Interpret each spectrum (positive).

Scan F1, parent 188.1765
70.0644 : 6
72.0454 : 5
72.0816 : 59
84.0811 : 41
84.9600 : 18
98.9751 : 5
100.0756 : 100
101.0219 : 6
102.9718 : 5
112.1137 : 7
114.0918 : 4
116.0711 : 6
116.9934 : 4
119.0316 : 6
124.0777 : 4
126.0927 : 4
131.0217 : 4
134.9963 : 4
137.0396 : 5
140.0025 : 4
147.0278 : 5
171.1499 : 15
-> Fragment formulas: 100.0756 C5H10NO+, 84.0811 C5H10N+, 72.0816 C4H10N+. Level 3: C9H21N3O | [M+H]+ | N1-Acetylspermidine or isomer | CC(=O)NCCCNCCCCN. Observed at 18 s.

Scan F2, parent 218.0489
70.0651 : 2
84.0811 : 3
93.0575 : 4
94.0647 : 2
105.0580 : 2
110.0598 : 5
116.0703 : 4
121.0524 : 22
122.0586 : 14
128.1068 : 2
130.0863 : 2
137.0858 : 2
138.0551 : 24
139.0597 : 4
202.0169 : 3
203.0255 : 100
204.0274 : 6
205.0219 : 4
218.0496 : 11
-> Likely formula C8H11NO4S ([M+H]+, ion C8H12NO4S+). Observed at 21 s.
Candidates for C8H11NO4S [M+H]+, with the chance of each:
4-amino-5-methoxy-2-methylbenzenesulfonic acid, COc1cc(S(=O)(=O)O)c(C)cc1N: 28%
4-methoxy-3-(methylamino)benzenesulfonic acid, CNc1cc(S(=O)(=O)O)ccc1OC: 8%
none of these: 64%

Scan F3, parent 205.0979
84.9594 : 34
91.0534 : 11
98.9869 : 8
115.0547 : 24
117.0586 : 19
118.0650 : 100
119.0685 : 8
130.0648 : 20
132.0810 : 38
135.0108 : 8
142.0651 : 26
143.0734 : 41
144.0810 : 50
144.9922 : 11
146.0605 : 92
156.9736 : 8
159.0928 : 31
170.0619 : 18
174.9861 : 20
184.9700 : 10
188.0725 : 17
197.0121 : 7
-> Assigned ions: 146.0605 C9H8NO+, 144.0810 C10H10N+, 118.0650 C8H8N+. Likely formula C11H12N2O2 ([M+H]+, ion C11H13N2O2+). Observed at 53 s.
Candidates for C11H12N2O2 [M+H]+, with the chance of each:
Tryptophan, NC(Cc1c[nH]c2ccccc12)C(=O)O: 21%
none of these: 79%

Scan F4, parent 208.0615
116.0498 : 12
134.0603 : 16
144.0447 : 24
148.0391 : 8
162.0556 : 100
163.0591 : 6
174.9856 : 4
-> Fragments: 162.0556 C9H8NO2+, 144.0447 C9H6NO+, 134.0603 C8H8NO+. Likely formula C10H9NO4 ([M+H]+, ion C10H10NO4+). Class: Indoles and derivatives. Observed at 88 s.
Candidates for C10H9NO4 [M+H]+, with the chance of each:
2-(7-hydroxy-2-oxo-1,3-dihydroindol-3-yl)acetic acid, O=C(O)CC1C(=O)Nc2c(O)cccc21: 14%
2-(6-hydroxy-2-oxo-1,3-dihydroindol-3-yl)acetic acid, O=C(O)CC1C(=O)Nc2cc(O)ccc21: 5%
2-(5-hydroxy-2-oxo-1,3-dihydroindol-3-yl)acetic acid, O=C(O)CC1C(=O)Nc2ccc(O)cc21 (in silico): 3%
none of these: 78%

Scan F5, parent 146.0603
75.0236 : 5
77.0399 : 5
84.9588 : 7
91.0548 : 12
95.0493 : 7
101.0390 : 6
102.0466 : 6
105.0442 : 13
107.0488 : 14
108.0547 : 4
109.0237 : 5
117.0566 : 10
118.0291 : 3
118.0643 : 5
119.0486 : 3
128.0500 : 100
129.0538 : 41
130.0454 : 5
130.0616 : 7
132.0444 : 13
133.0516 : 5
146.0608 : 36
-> Peaks explained: 132.0444 C8H6NO+, 128.0500 C9H6N+, 107.0488 C7H7O+, 91.0548 C7H7+. Ion formula C9H8NO+; adduct and structure open. Observed at 153 s.

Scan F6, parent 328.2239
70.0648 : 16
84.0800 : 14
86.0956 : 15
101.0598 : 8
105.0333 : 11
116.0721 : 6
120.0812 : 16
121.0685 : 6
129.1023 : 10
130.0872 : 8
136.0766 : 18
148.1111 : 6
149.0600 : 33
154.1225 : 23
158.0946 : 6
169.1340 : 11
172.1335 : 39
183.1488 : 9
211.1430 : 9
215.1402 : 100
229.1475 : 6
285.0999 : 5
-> Assigned ions: 215.1402 C10H19N2O3+, 172.1335 C9H18NO2+, 154.1225 C9H16NO+, 149.0600 C9H9O2+. Likely formula C16H29N3O4 ([M+H]+, ion C16H30N3O4+). Observed at 164 s.
Candidates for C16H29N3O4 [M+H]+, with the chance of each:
Ile-Pro-Val, CCC(C)C(N)C(=O)N1CCCC1C(=O)NC(C(=O)O)C(C)C: 19%
Leu-Pro-Val, CC(C)CC(N)C(=O)N1CCCC1C(=O)NC(C(=O)O)C(C)C: 6%
none of these: 75%

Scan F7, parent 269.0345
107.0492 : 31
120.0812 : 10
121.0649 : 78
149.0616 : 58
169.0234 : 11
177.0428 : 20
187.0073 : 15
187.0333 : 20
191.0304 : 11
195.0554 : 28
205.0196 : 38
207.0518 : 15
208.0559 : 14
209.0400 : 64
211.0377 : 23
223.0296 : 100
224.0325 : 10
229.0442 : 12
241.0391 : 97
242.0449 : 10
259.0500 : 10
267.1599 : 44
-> Peaks explained: 241.0391 C7H11ClFN2O4+, 223.0296 C7H9ClFN2O3+, 205.0196 C7H7ClFN2O2+, 149.0616 C6H10FO3+. Formula C8H10ClFN2O5 ([M+H]+), rings plus double bonds: 4. No structure assigned. Observed at 175 s.

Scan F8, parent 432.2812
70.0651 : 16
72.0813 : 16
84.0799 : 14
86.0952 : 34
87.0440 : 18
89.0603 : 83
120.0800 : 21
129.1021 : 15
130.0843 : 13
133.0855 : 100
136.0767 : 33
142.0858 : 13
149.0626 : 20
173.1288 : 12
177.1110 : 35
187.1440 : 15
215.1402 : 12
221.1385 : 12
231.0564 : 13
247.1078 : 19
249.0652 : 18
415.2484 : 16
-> Main product ions: 177.1110 C8H17O4+, 133.0855 C6H13O3+, 89.0603 C4H9O2+. Ion formula C18H42NO10+; adduct and structure open. Observed at 179 s.

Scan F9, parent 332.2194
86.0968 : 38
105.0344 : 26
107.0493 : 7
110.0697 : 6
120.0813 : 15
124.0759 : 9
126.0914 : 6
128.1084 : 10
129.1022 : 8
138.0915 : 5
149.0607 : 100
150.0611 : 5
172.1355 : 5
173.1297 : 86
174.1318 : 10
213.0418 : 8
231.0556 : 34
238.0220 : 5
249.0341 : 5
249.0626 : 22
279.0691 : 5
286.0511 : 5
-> Fragment formulas: 173.1297 C8H17N2O2+, 149.0607 C9H9O2+, 86.0968 C5H12N+. Likely formula C15H29N3O5 ([M+H]+, ion C15H30N3O5+). Observed at 180 s.
Candidates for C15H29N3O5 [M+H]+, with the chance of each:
Ser-Leu-Leu, CC(C)CC(NC(=O)C(CC(C)C)NC(=O)C(N)CO)C(=O)O: 15%
Ser-Ile-Leu, CCC(C)C(NC(=O)C(N)CO)C(=O)NC(CC(C)C)C(=O)O: 5%
Ser-Leu-Ile, CCC(C)C(NC(=O)C(CC(C)C)NC(=O)C(N)CO)C(=O)O: 4%
Ser-Ile-Ile, CCC(C)C(NC(=O)C(NC(=O)C(N)CO)C(C)CC)C(=O)O: 4%
none of these: 72%

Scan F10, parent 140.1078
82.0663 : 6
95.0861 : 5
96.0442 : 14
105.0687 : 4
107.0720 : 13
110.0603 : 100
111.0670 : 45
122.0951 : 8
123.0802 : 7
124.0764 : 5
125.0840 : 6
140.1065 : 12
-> Fragment formulas: 123.0802 C8H11O+, 122.0951 C8H12N+, 110.0603 C6H8NO+, 96.0442 C5H6NO+, 95.0861 C7H11+, 82.0663 C5H8N+. Likely formula C8H13NO ([M+H]+, ion C8H14NO+). Observed at 193 s.

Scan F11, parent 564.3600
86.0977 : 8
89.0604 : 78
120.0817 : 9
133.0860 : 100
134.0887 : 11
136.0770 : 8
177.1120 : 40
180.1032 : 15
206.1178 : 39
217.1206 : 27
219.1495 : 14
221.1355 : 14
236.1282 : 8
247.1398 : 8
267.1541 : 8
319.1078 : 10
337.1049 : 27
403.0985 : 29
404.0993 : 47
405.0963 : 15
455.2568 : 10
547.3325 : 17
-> Fragment formulas: 206.1178 C12H16NO2+, 177.1120 C8H17O4+, 133.0860 C6H13O3+, 89.0604 C4H9O2+. Ion formula C24H54NO13+; adduct and structure open. Observed at 199 s.

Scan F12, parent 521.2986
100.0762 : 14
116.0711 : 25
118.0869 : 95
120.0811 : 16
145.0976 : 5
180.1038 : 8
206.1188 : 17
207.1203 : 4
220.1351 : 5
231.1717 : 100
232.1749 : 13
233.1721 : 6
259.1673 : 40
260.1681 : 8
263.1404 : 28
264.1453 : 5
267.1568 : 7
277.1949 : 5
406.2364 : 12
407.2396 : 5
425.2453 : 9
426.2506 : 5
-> Fragments: 231.1717 C11H23N2O3+, 118.0869 C5H12NO2+, 116.0711 C5H10NO2+. Likely formula C26H40N4O7 ([M+H]+, ion C26H41N4O7+). Observed at 205 s.

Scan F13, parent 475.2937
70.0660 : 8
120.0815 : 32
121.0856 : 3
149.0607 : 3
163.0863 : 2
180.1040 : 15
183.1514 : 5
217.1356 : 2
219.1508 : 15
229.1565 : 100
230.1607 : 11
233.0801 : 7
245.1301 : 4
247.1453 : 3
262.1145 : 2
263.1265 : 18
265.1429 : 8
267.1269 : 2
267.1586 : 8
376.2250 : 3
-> Fragments: 263.1265 C15H19O4+, 120.0815 C8H10N+. Likely formula C25H38N4O5 ([M+H]+, ion C25H39N4O5+). Observed at 223 s.
Candidates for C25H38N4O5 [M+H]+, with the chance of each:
CCC(C)C(NC(=O)C1CCCN1C(=O)C(Cc1ccccc1)NC(=O)C(N)C(C)C)C(=O)O (in silico): 12%
CC(C)CC(NC(=O)C1CCCN1C(=O)C(Cc1ccccc1)NC(=O)C(N)C(C)C)C(=O)O (in silico): 5%
none of these: 83%

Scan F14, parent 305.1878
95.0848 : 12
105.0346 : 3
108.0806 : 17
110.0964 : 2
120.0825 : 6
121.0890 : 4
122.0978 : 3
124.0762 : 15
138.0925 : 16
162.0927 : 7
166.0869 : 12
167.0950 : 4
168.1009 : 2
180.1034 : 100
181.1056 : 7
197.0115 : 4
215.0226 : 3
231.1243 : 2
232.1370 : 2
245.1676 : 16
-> Peaks explained: 245.1676 C15H21N2O+, 180.1034 C10H14NO2+, 108.0806 C7H10N+. Ion formula C17H25N2O3+; adduct and structure open. Observed at 223 s.

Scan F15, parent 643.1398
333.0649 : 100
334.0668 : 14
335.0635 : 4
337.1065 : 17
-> Ion formula C24H28N8NaO8S2+; adduct and structure open. Observed at 232 s.

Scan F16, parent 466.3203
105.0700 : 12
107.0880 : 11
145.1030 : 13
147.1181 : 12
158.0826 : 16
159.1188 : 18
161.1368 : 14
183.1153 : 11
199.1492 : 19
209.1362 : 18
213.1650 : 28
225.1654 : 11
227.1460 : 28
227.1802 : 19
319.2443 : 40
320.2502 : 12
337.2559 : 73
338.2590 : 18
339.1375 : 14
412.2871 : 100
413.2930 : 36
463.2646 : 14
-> Fragments: 412.2871 C26H38NO3+, 319.2443 C24H31+. Formula C26H43NO6, ion [M+H]+. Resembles glycocholic acid (CC(CCC(=O)NCC(=O)O)C1CCC2C3C(O)CC4CC(O)CCC4(C)C3CC(O)C12C) but not peak for peak; possibly an isomer. Observed at 285 s.

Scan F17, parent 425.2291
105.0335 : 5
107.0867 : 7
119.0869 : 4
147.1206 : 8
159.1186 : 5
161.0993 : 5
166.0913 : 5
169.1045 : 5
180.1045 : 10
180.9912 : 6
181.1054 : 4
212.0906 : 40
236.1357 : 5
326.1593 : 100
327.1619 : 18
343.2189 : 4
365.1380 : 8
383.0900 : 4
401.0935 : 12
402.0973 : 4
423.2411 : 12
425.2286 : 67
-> Assigned ions: 343.2189 C15H32N2NaO5+, 159.1186 C12H15+, 107.0867 C8H11+, 105.0335 C7H5O+. Likely formula C19H34N2O7 ([M+Na]+, ion C19H34N2NaO7+). Observed at 287 s.

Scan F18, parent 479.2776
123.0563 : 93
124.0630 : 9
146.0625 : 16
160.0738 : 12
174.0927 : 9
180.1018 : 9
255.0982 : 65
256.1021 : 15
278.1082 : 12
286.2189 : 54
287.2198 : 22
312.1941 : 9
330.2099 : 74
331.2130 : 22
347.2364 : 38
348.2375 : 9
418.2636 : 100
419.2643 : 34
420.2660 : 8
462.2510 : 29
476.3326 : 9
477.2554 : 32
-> Fragment formulas: 462.2510 C25H36NO7+, 418.2636 C24H36NO5+, 347.2364 C20H31N2O3+, 286.2189 C19H28NO+, 255.0982 C11H15N2O5+, 123.0563 C6H7N2O+. Ion formula C25H39N2O7+; adduct and structure open. Observed at 296 s.

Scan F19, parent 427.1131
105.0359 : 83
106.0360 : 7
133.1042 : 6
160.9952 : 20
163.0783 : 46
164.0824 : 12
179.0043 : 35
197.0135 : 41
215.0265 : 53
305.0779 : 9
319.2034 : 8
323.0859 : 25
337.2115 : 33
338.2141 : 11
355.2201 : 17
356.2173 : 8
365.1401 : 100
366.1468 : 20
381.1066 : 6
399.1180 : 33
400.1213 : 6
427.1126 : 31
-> Unassigned. Observed at 406 s.

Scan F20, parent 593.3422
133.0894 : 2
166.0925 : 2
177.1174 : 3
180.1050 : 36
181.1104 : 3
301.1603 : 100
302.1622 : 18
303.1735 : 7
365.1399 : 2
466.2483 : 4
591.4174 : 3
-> Likely formula C33H44N4O6 ([M+H]+, ion C33H45N4O6+). Observed at 409 s.
Candidates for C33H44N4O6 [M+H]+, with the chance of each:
Urobilinogen, CCC1=C(C)C(Cc2[nH]c(Cc3[nH]c(CC4NC(=O)C(C)=C4CC)c(C)c3CCC(=O)O)c(CCC(=O)O)c2C)NC1=O: 45%
none of these: 55%

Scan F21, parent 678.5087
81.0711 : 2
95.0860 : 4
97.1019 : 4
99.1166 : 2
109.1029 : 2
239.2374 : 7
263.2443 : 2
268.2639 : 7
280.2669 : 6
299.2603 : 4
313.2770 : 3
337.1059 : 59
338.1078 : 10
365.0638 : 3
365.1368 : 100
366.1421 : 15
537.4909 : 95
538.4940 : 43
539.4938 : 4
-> Peaks explained: 537.4909 C34H65O4+, 280.2669 C18H34NO+, 268.2639 C17H34NO+, 239.2374 C16H31O+. Fragments are those of a phosphatidylethanolamine. Mass fits PE 31:0, C36H72NO8P, as [M+H]+. Observed at 535 s.

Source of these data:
Organism or sample type: Homo sapiens
Mass spectrometer: impact
Preparation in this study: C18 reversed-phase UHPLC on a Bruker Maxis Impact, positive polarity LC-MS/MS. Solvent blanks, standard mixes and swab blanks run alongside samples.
This injection: method: C18 RP-UHPLC, positive mode, Bruker Maxis Impact; material: Urine
Project: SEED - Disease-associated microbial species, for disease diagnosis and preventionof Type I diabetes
